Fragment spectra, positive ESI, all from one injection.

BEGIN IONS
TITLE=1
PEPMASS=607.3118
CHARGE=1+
89.060 73
124.076 97 C7H10NO+
168.102 168 C9H14NO2+
180.102 999 C10H14NO2+
245.129 69 C14H17N2O2+
287.139 93 C16H19N2O3+
289.155 93 C16H21N2O3+
293.187 69 C16H25N2O3+
299.139 371 C17H19N2O3+
300.143 82
301.155 365 C17H21N2O3+
303.171 305 C17H23N2O3+
333.184 117 C21H23N3O+•
346.191 220 C22H24N3O+
347.196 76
348.207 234 C22H26N3O+
349.211 82
406.213 141 C24H28N3O3+
464.218 370 C26H30N3O5+ (C7H13NO2 lost)
465.225 163
466.231 78
589.303 94 C33H41N4O6+ (H2O lost)
END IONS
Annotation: Likely formula C33H42N4O7 ([M+H]+, ion C33H43N4O7+). Likely class: Tetrapyrroles and derivatives. Elutes at 227 s.

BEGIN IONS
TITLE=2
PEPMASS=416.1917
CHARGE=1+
71.049 57 C4H7O+
81.070 34
86.097 37
89.060 210 C4H9O2+
95.085 27
99.044 201 C5H7O2+
101.023 35
105.034 82 C7H5O+
107.086 48 C8H11+
121.101 30
123.081 38
125.096 27
143.107 27
145.050 71 C6H9O4+
149.060 999 C9H9O2+
150.063 96
167.107 28
183.102 30
189.076 40 C8H13O5+
193.086 98 C11H13O3+
233.102 78 C10H17O6+ (C9H13NO3 lost)
337.128 26
END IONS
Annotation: Likely formula C19H26O9 ([M+NH4]+, ion C19H30NO9+). Likely class: Benzene and substituted derivatives. Elutes at 227 s.
Possible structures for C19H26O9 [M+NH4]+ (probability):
O=C(CCC(=O)OCCOCCOC(=O)c1ccccc1)OCCOCCO (in silico) 0.11
not listed 0.89

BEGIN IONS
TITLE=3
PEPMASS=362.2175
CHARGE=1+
69.070 140 C5H9+
79.054 145 C6H7+
81.070 146 C6H9+
83.086 166 C6H11+
85.028 223 C4H5O2+
93.070 178 C7H9+
95.086 294 C7H11+
97.065 298 C6H9O+
99.044 148 C5H7O2+
111.081 385 C7H11O+
121.101 179 C9H13+
125.060 156 C7H9O2+
125.096 243 C8H13O+
139.076 147 C8H11O2+
139.112 218 C9H15O+
145.101 150 C11H13+
153.091 132 C9H13O2+
155.107 206 C9H15O2+
157.086 999 C8H13O3+
167.071 137 C9H11O3+ (C8H21NO4 lost)
291.196 215
293.211 150
END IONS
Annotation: Likely formula C17H28O7 ([M+NH4]+, ion C17H32NO7+). Elutes at 227 s.
Possible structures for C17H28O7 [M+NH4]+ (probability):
Monic acid A, CC(=CC(=O)O)CC1OCC(CC2OC2C(C)C(C)O)C(O)C1O 0.28
not listed 0.72

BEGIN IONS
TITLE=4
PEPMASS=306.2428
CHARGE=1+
55.055 11
57.070 11
69.070 22 C5H9+
80.050 285 C5H6N+
81.053 15
83.086 15 C6H11+
97.101 9
180.102 13 C10H14NO2+ (C9H18 lost)
181.105 8
182.118 6
306.243 999 C19H32NO2+ (precursor)
END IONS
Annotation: Composition C19H32NO2+; not identified further. Elutes at 227 s.

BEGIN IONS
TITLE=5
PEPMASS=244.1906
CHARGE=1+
55.055 43 C4H7+ (C9H19NO3 lost)
67.055 42 C5H7+ (C8H19NO3 lost)
69.070 55 C5H9+ (C8H17NO3 lost)
81.070 129 C6H9+ (C7H17NO3 lost)
83.086 111 C6H11+ (C7H15NO3 lost)
93.070 49 C7H9+ (C6H17NO3 lost)
95.086 96 C7H11+ (C6H15NO3 lost)
97.065 32
97.101 74 C7H13+ (C6H13NO3 lost)
107.086 86 C8H11+ (C5H15NO3 lost)
111.080 31
121.101 79 C9H13+ (C4H13NO3 lost)
125.096 44 C8H13O+ (C5H13NO2 lost)
163.148 178 C12H19+ (CH7NO3 lost)
173.133 53 C13H17+ (H9NO3 lost)
180.175 350 C12H22N+ (CH2O2 + H2O lost)
181.159 76 C12H21O+ (CH5NO2 lost)
181.178 38
198.186 52 C12H24NO+ (CH2O2 lost)
208.170 149 C13H22NO+ (2 H2O lost)
226.180 999 C13H24NO2+ (H2O lost)
227.184 151
END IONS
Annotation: Likely formula C13H25NO3 ([M+H]+, ion C13H26NO3+). Likely class: Fatty Acyls. Elutes at 227 s.
Possible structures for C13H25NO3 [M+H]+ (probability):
13-amino-13-oxotridecanoic acid, NC(=O)CCCCCCCCCCCC(=O)O (in silico) 0.21
not listed 0.79

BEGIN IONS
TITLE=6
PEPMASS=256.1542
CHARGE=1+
59.050 41 C3H7O+ (C10H15NO3 lost)
105.034 405 C7H5O+ (C6H17NO3 lost)
106.037 27
163.075 999 C10H11O2+ (C3H11NO2 lost)
164.079 119
167.086 25
END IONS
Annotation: Likely formula C13H18O4 ([M+NH4]+, ion C13H22NO4+). Likely class: Benzene and substituted derivatives. Elutes at 228 s.
Possible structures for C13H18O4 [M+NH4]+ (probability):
1-(2-hydroxypropoxy)propan-2-yl benzoate, CC(O)COCC(C)OC(=O)c1ccccc1 0.13
1-(1-hydroxypropan-2-yloxy)propan-2-yl benzoate, CC(CO)OCC(C)OC(=O)c1ccccc1 0.10
2-(2-hydroxypropoxy)propyl benzoate, CC(O)COC(C)COC(=O)c1ccccc1 0.04
2-(1-hydroxypropan-2-yloxy)propyl benzoate, CC(CO)OC(C)COC(=O)c1ccccc1 0.03
not listed 0.70

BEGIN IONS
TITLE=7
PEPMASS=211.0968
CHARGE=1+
67.055 28
81.070 30
85.065 74 C5H9O+ (C6H6O3 lost)
93.070 30
95.049 34
95.086 30
99.044 117 C5H7O2+ (C6H8O2 lost)
101.060 34
105.034 546 C7H5O+ (C4H10O3 lost)
105.070 32
106.037 40
113.060 60 C6H9O2+ (C5H6O2 lost)
125.096 53 C8H13O+ (C3H2O3 lost)
133.101 73 C10H13+ (CH2O4 lost)
135.117 75
147.117 36
149.060 999 C9H9O2+ (C2H6O2 lost)
150.063 103
165.055 95 C9H9O3+ (C2H6O lost)
175.112 38
175.148 29
193.123 48
END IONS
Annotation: Likely formula C11H14O4 ([M+H]+, ion C11H15O4+). Likely class: Benzene and substituted derivatives. Elutes at 228 s.
Possible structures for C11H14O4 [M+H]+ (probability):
2-(2-Hydroxyethoxy)ethyl benzoate, O=C(OCCOCCO)c1ccccc1 0.55
not listed 0.45

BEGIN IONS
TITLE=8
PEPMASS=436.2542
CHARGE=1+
55.055 88 C4H7+
83.086 361 C6H11+
97.101 220 C7H13+
111.081 196 C7H11O+
125.096 358 C8H13O+
139.076 69 C8H11O2+
144.045 222
157.086 249 C8H13O3+
171.102 177 C9H15O3+
175.097 363 C8H15O4+
189.112 375 C9H17O4+
213.112 608 C11H17O4+
214.116 79
227.128 748 C12H19O4+
228.131 93
231.123 936 C11H19O5+
232.126 119
245.138 999 C12H21O5+ (C8H17NO4 lost)
246.142 140
383.206 162 C20H31O7+ (2 H2O + NH3 lost)
401.217 459 C20H33O8+ (H2O + NH3 lost)
402.220 114
END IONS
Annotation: Composition C20H38NO9+; not identified further. Likely class: Glycerolipids. Elutes at 228 s.

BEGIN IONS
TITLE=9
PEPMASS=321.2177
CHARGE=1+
55.055 40
69.034 22
83.086 41 C6H11+
93.070 27
95.086 40 C7H11+
99.044 35
108.081 30
111.081 27
126.092 86 C7H12NO+ (C11H17NO2 lost)
133.102 21
136.112 293 C9H14N+ (C9H15NO3 lost)
137.116 30
168.102 36
178.123 85 C11H16NO+ (C7H13NO2 lost)
196.134 999 C11H18NO2+ (C7H11NO lost)
197.013 49
197.137 126
261.196 175 C16H25N2O+ (C2H4O2 lost)
262.199 39
295.085 25
303.207 22
321.218 103 C18H29N2O3+ (precursor)
END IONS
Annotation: Best ion formula, uncertain: C18H29N2O3+. Elutes at 229 s.

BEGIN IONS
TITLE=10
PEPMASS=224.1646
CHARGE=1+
69.034 29
71.049 85 C4H7O+ (C9H15NO lost)
82.065 30
83.086 30
85.065 47 C5H9O+ (C8H13NO lost)
97.101 137 C7H13+ (C6H9NO2 lost)
107.086 245 C8H11+ (C5H11NO2 lost)
108.081 52 C7H10N+ (C6H12O2 lost)
122.097 42 C8H12N+ (C5H10O2 lost)
125.096 534 C8H13O+ (C5H9NO lost)
126.100 54
134.097 999 C9H12N+ (C4H10O2 lost)
135.100 102
136.112 32
143.107 939 C8H15O2+ (C5H7N lost)
144.110 86
146.097 105 C10H12N+ (C3H10O2 lost)
148.112 31
188.144 175 C13H18N+ (2 H2O lost)
206.154 297 C13H20NO+ (H2O lost)
207.158 45
224.165 57 C13H22NO2+ (precursor)
END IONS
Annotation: Composition C13H22NO2+; not identified further. Elutes at 230 s.

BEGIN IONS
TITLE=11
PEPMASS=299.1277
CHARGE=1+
81.070 44
89.060 41
95.086 43
99.044 56
105.070 48 C8H9+ (C10H10O4 lost)
107.049 852 C7H7O+ (C11H12O3 lost)
108.053 65
109.065 49 C7H9O+ (C11H10O3 lost)
109.101 42
121.065 43 C8H9O+ (C10H10O3 lost)
123.081 39
133.065 999 C9H9O+ (C9H10O3 lost)
134.068 116
145.065 91 C10H9O+ (C8H10O3 lost)
149.060 66 C9H9O2+ (C9H10O2 lost)
159.080 40 C11H11O+ (C7H8O3 lost)
235.112 50 C17H15O+ (CH2O2 + H2O lost)
245.096 83 C18H13O+ (3 H2O lost)
248.083 33
263.107 182 C18H15O2+ (2 H2O lost)
264.111 45
281.117 92 C18H17O3+ (H2O lost)
END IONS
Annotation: [M+H]+ of C18H18O4. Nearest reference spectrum Enterolactone, c1(O)cccc(CC2COC(=O)C2Cc2cccc(O)c2)c1; the fit is partial, so an isomer is as likely. Compound class: Furanoid lignans. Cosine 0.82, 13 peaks. Elutes at 231 s.

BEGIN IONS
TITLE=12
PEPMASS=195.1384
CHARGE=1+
55.055 147 C4H7+ (C8H12O2 lost)
67.055 682 C5H7+ (C7H12O2 lost)
69.070 208 C5H9+ (C7H10O2 lost)
79.054 313 C6H7+ (C6H12O2 lost)
81.070 999 C6H9+ (C6H10O2 lost)
83.086 207 C6H11+ (C6H8O2 lost)
89.060 221
91.054 294 C7H7+ (C5H12O2 lost)
93.070 755 C7H9+ (C5H10O2 lost)
94.065 292
95.086 345 C7H11+ (C5H8O2 lost)
97.065 175 C6H9O+ (C6H10O lost)
107.086 384 C8H11+ (C4H8O2 lost)
117.070 168 C9H9+ (C3H10O2 lost)
121.101 156 C9H13+ (C3H6O2 lost)
131.086 192 C10H11+ (C2H8O2 lost)
133.102 469 C10H13+ (C2H6O2 lost)
135.117 546 C10H15+ (C2H4O2 lost)
140.071 322
149.133 272 C11H17+ (CH2O2 lost)
159.117 236 C12H15+ (2 H2O lost)
195.138 309 C12H19O2+ (precursor)
END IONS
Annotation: Composition C12H19O2+; not identified further. Elutes at 232 s.

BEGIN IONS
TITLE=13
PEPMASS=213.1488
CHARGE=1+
55.055 187 C4H7+ (C8H14O3 lost)
67.055 576 C5H7+ (C7H14O3 lost)
69.070 242 C5H9+ (C7H12O3 lost)
79.054 279 C6H7+ (C6H14O3 lost)
81.070 999 C6H9+ (C6H12O3 lost)
83.086 352 C6H11+ (C6H10O3 lost)
85.065 130 C5H9O+ (C7H12O2 lost)
91.054 158 C7H7+ (C5H14O3 lost)
93.070 555 C7H9+ (C5H12O3 lost)
95.086 583 C7H11+ (C5H10O3 lost)
97.065 227 C6H9O+ (C6H12O2 lost)
107.086 329 C8H11+ (C4H10O3 lost)
109.101 144 C8H13+ (C4H8O3 lost)
111.081 120 C7H11O+ (C5H10O2 lost)
121.101 194 C9H13+ (C3H8O3 lost)
131.086 132 C10H11+ (C2H10O3 lost)
133.102 272 C10H13+ (C2H8O3 lost)
135.117 260 C10H15+ (C2H6O3 lost)
149.133 297 C11H17+ (CH2O2 + H2O lost)
159.117 184 C12H15+ (3 H2O lost)
161.132 145
195.138 146 C12H19O2+ (H2O lost)
END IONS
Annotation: Composition C12H21O3+; not identified further. Elutes at 232 s.

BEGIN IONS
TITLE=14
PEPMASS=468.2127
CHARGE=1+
55.055 71 C4H7+
81.070 64 C6H9+
83.086 87 C6H11+
95.086 58 C7H11+
97.065 71 C6H9O+
98.984 98
121.102 55 C9H13+
126.092 75 C7H12NO+
140.069 139
160.076 999 C10H10NO+
161.079 118
180.102 117 C10H14NO2+
227.118 68 C14H15N2O+
240.138 88 C16H18NO+
245.045 76 C13H9O5+
271.107 86 C15H15N2O3+ (C10H15NO3 lost)
287.139 162 C16H19N2O3+ (C9H11NO3 lost)
299.139 119 C17H19N2O3+ (C8H11NO3 lost)
343.130 94 C18H19N2O5+ (C7H11NO lost)
408.192 217 C23H26N3O4+ (C2H4O2 lost)
409.196 80
468.213 433 C25H30N3O6+ (precursor)
END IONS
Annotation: Composition C25H30N3O6+; not identified further. Elutes at 233 s.

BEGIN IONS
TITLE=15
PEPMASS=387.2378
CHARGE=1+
55.055 449 C4H7+
67.055 200 C5H7+
69.070 220 C5H9+
79.054 304 C6H7+
81.070 336 C6H9+
83.049 189 C5H7O+
83.086 298 C6H11+
93.070 200 C7H9+
95.086 169 C7H11+
97.101 937 C7H13+
99.044 489 C5H7O2+
107.086 468 C8H11+
119.086 170 C9H11+
121.102 174 C9H13+
123.081 241 C8H11O+
125.096 999 C8H13O+
143.107 185 C8H15O2+
165.091 252 C10H13O2+
171.102 213 C9H15O3+
183.102 377 C10H15O3+
189.113 445 C9H17O4+ (C11H18O3 lost)
387.238 210 C20H35O7+ (precursor)
END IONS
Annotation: Composition C20H35O7+; not identified further. Elutes at 233 s.

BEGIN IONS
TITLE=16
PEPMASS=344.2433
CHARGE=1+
59.050 649 C3H7O+
67.055 266 C5H7+
81.070 331 C6H9+
83.086 251 C6H11+
93.070 297 C7H9+
95.086 424 C7H11+
99.044 326 C5H7O2+
107.086 384 C8H11+
109.101 392 C8H13+
121.101 314 C9H13+
123.081 280 C8H11O+
125.096 321 C8H13O+
127.112 321 C8H15O+
133.101 293 C10H13+
141.091 235 C8H13O2+
149.060 999 C9H9O2+ (C9H25NO3 lost)
163.075 349 C10H11O2+ (C8H23NO3 lost)
209.118 299
227.164 423 C13H23O3+ (C5H11NO2 lost)
273.185 324 C18H25O2+ (H9NO3 lost)
291.196 639 C18H27O3+ (2 H2O + NH3 lost)
309.206 391 C18H29O4+ (H2O + NH3 lost)
END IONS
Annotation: Likely formula C18H30O5 ([M+NH4]+, ion C18H34NO5+). Elutes at 234 s.

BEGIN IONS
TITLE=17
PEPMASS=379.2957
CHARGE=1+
67.055 133 C5H7+
69.070 58 C5H9+
70.065 55 C4H8N+
72.081 566 C4H10N+
81.070 170 C6H9+
95.086 62 C7H11+
109.101 65 C8H13+
123.117 52 C9H15+
147.081 131 C10H11O+
151.075 80 C9H11O2+
163.075 91 C10H11O2+
175.076 132 C11H11O2+
227.179 67
245.190 132 C17H25O+ (C5H14N2O2 lost)
255.174 53
273.185 132
290.212 110 C18H28NO2+ (C4H11NO lost)
344.259 415 C22H34NO2+ (H2O + NH3 lost)
345.262 98
361.285 999 C22H37N2O2+ (H2O lost)
362.289 280
379.296 361 C22H39N2O3+ (precursor)
END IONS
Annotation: Likely formula C22H38N2O3 ([M+H]+, ion C22H39N2O3+). Elutes at 235 s.

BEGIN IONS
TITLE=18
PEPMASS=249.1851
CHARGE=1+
67.055 289 C5H7+ (C11H18O2 lost)
79.054 250 C6H7+ (C10H18O2 lost)
81.070 251 C6H9+ (C10H16O2 lost)
91.054 173 C7H7+ (C9H18O2 lost)
93.070 453 C7H9+ (C9H16O2 lost)
95.086 240 C7H11+ (C9H14O2 lost)
99.081 135 C6H11O+ (C10H14O lost)
107.086 433 C8H11+ (C8H14O2 lost)
109.101 134 C8H13+ (C8H12O2 lost)
119.086 212 C9H11+ (C7H14O2 lost)
120.081 165
121.101 887 C9H13+ (C7H12O2 lost)
125.096 130 C8H13O+ (C8H12O lost)
133.101 153 C10H13+ (C6H12O2 lost)
135.117 280 C10H15+ (C6H10O2 lost)
137.097 180 C9H13O+ (C7H12O lost)
149.096 148 C10H13O+ (C6H12O lost)
149.133 149 C11H17+ (C5H8O2 lost)
167.143 135 C11H19O+ (C5H6O lost)
185.154 192 C11H21O2+ (C5H4 lost)
231.174 158 C16H23O+ (H2O lost)
249.185 999 C16H25O2+ (precursor)
END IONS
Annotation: The ion is best explained as C16H25O2+. Elutes at 235 s.

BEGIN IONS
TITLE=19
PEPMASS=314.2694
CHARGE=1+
67.055 49 C5H7+
69.070 86 C5H9+
71.086 39
81.070 98 C6H9+
83.086 54 C6H11+
95.086 67 C7H11+
107.086 37
109.065 52 C7H9O+
109.101 124 C8H13+
121.102 48 C9H13+ (C9H23NO3 lost)
127.076 56 C7H11O2+ (C11H25NO lost)
137.096 37
142.159 999 C9H20N+ (C9H16O3 lost)
143.163 105
149.060 106
154.123 265 C9H16NO+ (C9H20O2 lost)
172.133 730 C9H18NO2+ (C9H18O lost)
173.137 71
263.164 46
278.248 70 C18H32NO+ (2 H2O lost)
296.258 205 C18H34NO2+ (H2O lost)
314.269 445 C18H36NO3+ (precursor)
END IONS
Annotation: Composition C18H36NO3+; not identified further. Elutes at 236 s.

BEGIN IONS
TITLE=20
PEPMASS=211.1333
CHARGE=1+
55.055 37
71.049 41 C4H7O+ (C8H12O2 lost)
81.070 40
83.086 38
85.065 58 C5H9O+ (C7H10O2 lost)
88.076 35
93.070 47 C7H9+ (C5H10O3 lost)
95.049 48 C6H7O+ (C6H12O2 lost)
95.086 44 C7H11+ (C5H8O3 lost)
97.065 33
99.044 96 C5H7O2+ (C7H12O lost)
105.034 594 C7H5O+ (C5H14O2 lost)
106.037 59
107.086 48 C8H11+ (C4H8O3 lost)
109.101 32
111.081 34
133.101 46 C10H13+ (C2H6O3 lost)
135.117 66 C10H15+ (C2H4O3 lost)
149.060 999 C9H9O2+ (C3H10O lost)
149.133 46 C11H17+ (CH2O3 lost)
150.063 120
175.148 37
END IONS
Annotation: Composition C12H19O3+; not identified further. Elutes at 238 s.

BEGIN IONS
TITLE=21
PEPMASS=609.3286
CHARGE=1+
83.086 27
108.081 62 C7H10N+
126.092 55 C7H12NO+
136.112 25
138.092 23
150.092 161 C9H12NO+
166.086 47 C9H12NO2+
168.102 447 C9H14NO2+
180.102 999 C10H14NO2+
181.105 89
194.082 21
245.129 73 C14H17N2O2+
273.159 21
275.175 88 C16H23N2O2+
287.139 262 C16H19N2O3+
288.142 36
293.186 225 C16H25N2O3+
301.155 771 C17H21N2O3+
302.158 155
305.150 337 C16H21N2O4+
305.186 36
306.153 66
END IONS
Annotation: Composition C33H45N4O7+; not identified further. Likely class: Tetrapyrroles and derivatives. Elutes at 238 s.

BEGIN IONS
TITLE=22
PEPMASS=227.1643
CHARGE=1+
67.055 329 C5H7+ (C8H16O3 lost)
69.070 265 C5H9+ (C8H14O3 lost)
71.049 576 C4H7O+ (C9H16O2 lost)
81.070 438 C6H9+ (C7H14O3 lost)
83.086 292 C6H11+ (C7H12O3 lost)
90.977 461
93.070 313 C7H9+ (C6H14O3 lost)
95.086 810 C7H11+ (C6H12O3 lost)
97.101 371 C7H13+ (C6H10O3 lost)
99.044 615 C5H7O2+ (C8H16O lost)
107.086 282 C8H11+ (C5H12O3 lost)
109.101 999 C8H13+ (C5H10O3 lost)
119.086 239 C9H11+ (C4H12O3 lost)
123.081 701 C8H11O+ (C5H12O2 lost)
133.101 483 C10H13+ (C3H10O3 lost)
149.060 328
149.133 283 C11H17+ (C2H6O3 lost)
151.112 408 C10H15O+ (C3H8O2 lost)
167.143 276 C11H19O+ (C2H4O2 lost)
175.148 320
182.154 450
209.154 608 C13H21O2+ (H2O lost)
END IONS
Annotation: Likely formula C13H22O3 ([M+H]+, ion C13H23O3+). Elutes at 238 s.

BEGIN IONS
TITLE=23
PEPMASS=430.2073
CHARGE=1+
81.070 44 C6H9+
89.060 281 C4H9O2+
95.049 41 C6H7O+
99.044 77 C5H7O2+
105.034 110 C7H5O+
107.086 47 C8H11+
113.060 48 C6H9O2+
115.039 143 C5H7O3+
123.081 41 C8H11O+
125.096 40
136.062 71
136.112 58
149.060 999 C9H9O2+
150.063 115
168.102 36
180.102 183 C10H14NO2+
193.087 119 C11H13O3+
203.092 71 C9H15O5+
227.128 39
235.133 37
247.118 57 C11H19O6+ (C9H13NO3 lost)
305.186 41
END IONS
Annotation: Likely formula C20H28O9 ([M+NH4]+, ion C20H32NO9+). Likely class: Benzene and substituted derivatives. Elutes at 240 s.
Possible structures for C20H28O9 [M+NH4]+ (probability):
O=C(CCCC(=O)OCCOCCOC(=O)c1ccccc1)OCCOCCO (in silico) 0.13
not listed 0.87

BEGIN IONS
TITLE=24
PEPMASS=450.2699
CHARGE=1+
55.055 43 C4H7+
67.055 34
81.070 24
83.086 71 C6H11+
97.101 244 C7H13+
107.086 80 C8H11+
125.096 406 C8H13O+
126.100 34
135.081 39
143.107 29
153.091 41 C9H13O2+
171.102 201 C9H15O3+
180.102 28
189.113 433 C9H17O4+
190.116 41
227.128 729 C12H19O4+
228.131 104
245.138 999 C12H21O5+
246.142 145
397.222 74 C21H33O7+ (2 H2O + NH3 lost)
415.233 210 C21H35O8+ (H2O + NH3 lost)
416.236 56
END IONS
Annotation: Best ion formula, uncertain: C21H40NO9+. Elutes at 240 s.

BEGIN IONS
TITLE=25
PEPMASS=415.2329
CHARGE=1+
55.055 250 C4H7+
67.055 125 C5H7+
79.054 104 C6H7+
81.070 159 C6H9+
83.086 211 C6H11+
93.070 158 C7H9+
97.101 931 C7H13+
99.044 262 C5H7O2+
107.086 323 C8H11+
109.065 103 C7H9O+
121.101 103 C9H13+
125.096 999 C8H13O+
135.081 130 C9H11O+
161.133 106 C12H17+
171.102 239 C9H15O3+
189.113 434 C9H17O4+
227.128 437 C12H19O4+ (C9H16O4 lost)
230.121 389
242.121 190
288.126 305
398.342 161
415.233 250 C21H35O8+ (precursor)
END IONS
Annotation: Composition C21H35O8+; not identified further. Elutes at 240 s.
